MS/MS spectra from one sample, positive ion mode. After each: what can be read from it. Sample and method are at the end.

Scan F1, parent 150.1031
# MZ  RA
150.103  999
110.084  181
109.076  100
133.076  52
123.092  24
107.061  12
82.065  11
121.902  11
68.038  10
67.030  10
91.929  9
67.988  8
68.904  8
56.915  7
Composition C8H12N3+; not identified further. Retention 14.2 min.
Peak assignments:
- 67.030 = C3H3N2+ (loss of C5H9N)
- 82.065 = C5H8N+ (loss of C3H4N2)
- 107.061 = C6H7N2+ (loss of C2H5N)
- 109.076 = C6H9N2+ (loss of C2H3N)
- 123.092 = C7H11N2+ (loss of HCN)
- 133.076 = C8H9N2+ (loss of NH3)
- 150.103 = C8H12N3+ precursor

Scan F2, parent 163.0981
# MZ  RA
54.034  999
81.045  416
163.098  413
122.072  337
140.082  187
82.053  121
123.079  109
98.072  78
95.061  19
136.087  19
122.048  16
Composition C8H11N4+; not identified further. Retention 12.1 min.
Peak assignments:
- 54.034 = C3H4N+ (loss of C5H7N3)
- 81.045 = C4H5N2+ (loss of C4H6N2)
- 98.072 = C4H8N3+ (loss of C4H3N)
- 122.072 = C6H8N3+ (loss of C2H3N)
- 123.079 = C6H9N3+•
- 163.098 = C8H11N4+ precursor

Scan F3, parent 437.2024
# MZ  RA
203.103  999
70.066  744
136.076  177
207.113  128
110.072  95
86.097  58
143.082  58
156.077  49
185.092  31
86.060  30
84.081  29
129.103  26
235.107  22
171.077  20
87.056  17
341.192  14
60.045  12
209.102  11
C20H29N4O7+; most likely C20H28N4O7 as [M+H]+. No structure assigned. Likely class: Polypeptides. Retention 1.3 min.
Peak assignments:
- 70.066 = C4H8N+
- 86.097 = C5H12N+
- 110.072 = C5H8N3+
- 136.076 = C8H10NO+
- 143.082 = C6H11N2O2+
- 156.077 = C6H10N3O2+
- 203.103 = C8H15N2O4+
- 207.113 = C11H15N2O2+
Chance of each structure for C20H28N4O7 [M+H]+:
- CC(NC(=O)C(N)Cc1ccc(O)cc1)C(=O)N1CCCC1C(=O)NC(CO)C(=O)O (in silico): 0.10
- CC(N)C(=O)NC(Cc1ccc(O)cc1)C(=O)N1CCCC1C(=O)NC(CO)C(=O)O (in silico): 0.06
- not listed: 0.84

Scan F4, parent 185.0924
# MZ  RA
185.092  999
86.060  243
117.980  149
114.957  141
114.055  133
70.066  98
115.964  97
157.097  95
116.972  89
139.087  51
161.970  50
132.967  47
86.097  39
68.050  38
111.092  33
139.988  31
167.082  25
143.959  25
Composition C8H13N2O3+; not identified further. Retention 1.0 min.
Peak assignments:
- 68.050 = C4H6N+ (loss of C4H7NO3)
- 70.066 = C4H8N+ (loss of C4H5NO3)
- 86.060 = C4H8NO+ (loss of C4H5NO2)
- 86.097 = C5H12N+ (loss of C3HNO3)
- 111.092 = C6H11N2+ (loss of C2H2O3)
- 114.055 = C5H8NO2+ (loss of C3H5NO)
- 139.087 = C7H11N2O+ (loss of CH2O2)
- 157.097 = C7H13N2O2+ (loss of CO)
- 167.082 = C8H11N2O2+ (loss of H2O)
- 185.092 = C8H13N2O3+ precursor

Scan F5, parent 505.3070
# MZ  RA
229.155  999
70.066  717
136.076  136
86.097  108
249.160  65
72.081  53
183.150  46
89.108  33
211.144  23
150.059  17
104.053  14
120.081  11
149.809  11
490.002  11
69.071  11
Ion C31H41N2O4+; neutral C31H40N2O4, RDBE 13; structure open. Retention 5.0 min.
Peak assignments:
- 70.066 = C4H8N+
- 72.081 = C4H10N+
- 86.097 = C5H12N+
- 136.076 = C8H10NO+
- 183.150 = C10H19N2O+
- 229.155 = C11H21N2O3+
- 249.160 = C14H21N2O2+

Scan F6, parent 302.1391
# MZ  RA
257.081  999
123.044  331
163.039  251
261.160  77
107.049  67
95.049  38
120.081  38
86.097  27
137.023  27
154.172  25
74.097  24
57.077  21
Ion C17H20NO4+; neutral C17H19NO4, RDBE 9; structure open. Retention 6.9 min.
Peak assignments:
- 107.049 = C7H7O+ (loss of C10H13NO3)
- 123.044 = C7H7O2+ (loss of C10H13NO2)
- 163.039 = C9H7O3+ (loss of C8H13NO)
- 257.081 = C15H13O4+ (loss of C2H7N)

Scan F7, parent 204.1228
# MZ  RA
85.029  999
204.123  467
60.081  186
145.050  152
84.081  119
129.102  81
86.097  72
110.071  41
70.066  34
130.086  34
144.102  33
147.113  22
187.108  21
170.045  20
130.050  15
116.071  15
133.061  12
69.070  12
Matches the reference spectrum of Acetylcarnitine. Formula C9H17NO4, ion [M+H]+, structure CC(=O)OC(CC(=O)[O-])C[N+](C)(C)C. In shorthand, CAR 2:0. No standard was run, so an isomer is possible. Belongs to Lipids and lipid-like molecules > Fatty Acyls. Retention 0.7 min.
Peak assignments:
- 60.081 = C3H10N+ protonated trimethylamine
- 84.081 = C5H10N+ (loss of C4H8O4)
- 85.029 = C4H5O2+ acylcarnitine marker
- 144.102 = C7H14NO2+ (loss of C2H4O2)
- 145.050 = C6H9O4+ (loss of C3H9N)
- 204.123 = C9H18NO4+ precursor

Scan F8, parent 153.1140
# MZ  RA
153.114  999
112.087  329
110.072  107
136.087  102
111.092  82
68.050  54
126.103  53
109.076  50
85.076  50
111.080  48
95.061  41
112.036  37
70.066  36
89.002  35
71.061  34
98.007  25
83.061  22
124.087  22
Composition C7H13N4+; not identified further. Retention 14.1 min.
Peak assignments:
- 68.050 = C4H6N+ (loss of C3H7N3)
- 70.066 = C4H8N+ (loss of C3H5N3)
- 71.061 = C3H7N2+ (loss of C4H6N2)
- 83.061 = C4H7N2+ (loss of C3H6N2)
- 85.076 = C4H9N2+ (loss of C3H4N2)
- 95.061 = C5H7N2+ (loss of C2H6N2)
- 109.076 = C6H9N2+ (loss of CH4N2)
- 110.072 = C5H8N3+ (loss of C2H5N)
- 111.092 = C6H11N2+ (loss of CH2N2)
- 112.087 = C5H10N3+ (loss of C2H3N)
- 124.087 = C6H10N3+ (loss of CH3N)
- 126.103 = C6H12N3+ (loss of HCN)
- 136.087 = C7H10N3+ (loss of NH3)
- 153.114 = C7H13N4+ precursor

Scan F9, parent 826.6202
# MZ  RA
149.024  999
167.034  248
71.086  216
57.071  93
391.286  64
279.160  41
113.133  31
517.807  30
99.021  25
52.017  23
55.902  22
No annotation. Retention 12.6 min.

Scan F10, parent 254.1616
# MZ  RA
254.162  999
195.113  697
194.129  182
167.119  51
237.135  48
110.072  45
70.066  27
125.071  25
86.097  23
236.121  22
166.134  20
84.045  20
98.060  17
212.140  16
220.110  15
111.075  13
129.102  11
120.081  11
Composition C11H20N5O2+; not identified further. Likely class: Carboxylic acids and derivatives. Retention 1.0 min.
Peak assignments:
- 110.072 = C5H8N3+ (loss of C6H12N2O2)
- 167.119 = C9H15N2O+ (loss of C2H5N3O)
- 194.129 = C10H16N3O+ (loss of CH4N2O)
- 195.113 = C10H15N2O2+ (loss of CH5N3)
- 237.135 = C11H17N4O2+ (loss of NH3)
- 254.162 = C11H20N5O2+ precursor

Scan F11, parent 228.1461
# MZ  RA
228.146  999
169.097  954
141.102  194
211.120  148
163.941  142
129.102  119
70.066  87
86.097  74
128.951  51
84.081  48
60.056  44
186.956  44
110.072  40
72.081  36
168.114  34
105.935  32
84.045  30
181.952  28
C9H18N5O2+; most likely C9H17N5O2 as [M+H]+. No structure assigned. Likely class: Carboxylic acids and derivatives. Retention 0.7 min.
Peak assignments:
- 70.066 = C4H8N+ (loss of C5H10N4O2)
- 84.081 = C5H10N+ (loss of C4H8N4O2)
- 86.097 = C5H12N+ (loss of C4H6N4O2)
- 110.072 = C5H8N3+ (loss of C4H10N2O2)
- 129.102 = C6H13N2O+ (loss of C3H5N3O)
- 141.102 = C7H13N2O+ (loss of C2H5N3O)
- 169.097 = C8H13N2O2+ (loss of CH5N3)
- 211.120 = C9H15N4O2+ (loss of NH3)
- 228.146 = C9H18N5O2+ precursor
Chance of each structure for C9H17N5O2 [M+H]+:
- CC1NC(=O)C(CCCNC(=N)N)NC1=O (in silico): 0.13
- not listed: 0.87

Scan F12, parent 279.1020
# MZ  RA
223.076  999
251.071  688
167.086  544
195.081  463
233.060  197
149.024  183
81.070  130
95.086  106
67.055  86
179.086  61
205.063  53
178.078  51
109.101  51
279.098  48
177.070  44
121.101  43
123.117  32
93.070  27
Composition C18H15O3+; not identified further. Retention 11.1 min.
Peak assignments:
- 67.055 = C5H7+
- 81.070 = C6H9+ (loss of C12H6O3)
- 149.024 = C8H5O3+ (loss of C10H10)
- 167.086 = C13H11+ (loss of C5H4O3)
- 177.070 = C14H9+ (loss of C4H6O3)
- 179.086 = C14H11+ (loss of C4H4O3)
- 195.081 = C14H11O+ (loss of C4H4O2)
- 223.076 = C15H11O2+ (loss of C3H4O)
- 233.060 = C16H9O2+ (loss of C2H6O)
- 251.071 = C16H11O3+ (loss of C2H4)

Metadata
Organism or sample type: Roseburia inulinivorans
Instrument: Q Exactive
Setting: anaerobic culture
Method: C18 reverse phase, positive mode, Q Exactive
Time: 48 h
Medium: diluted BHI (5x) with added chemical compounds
Extract: methanol-water (1:1)
Title: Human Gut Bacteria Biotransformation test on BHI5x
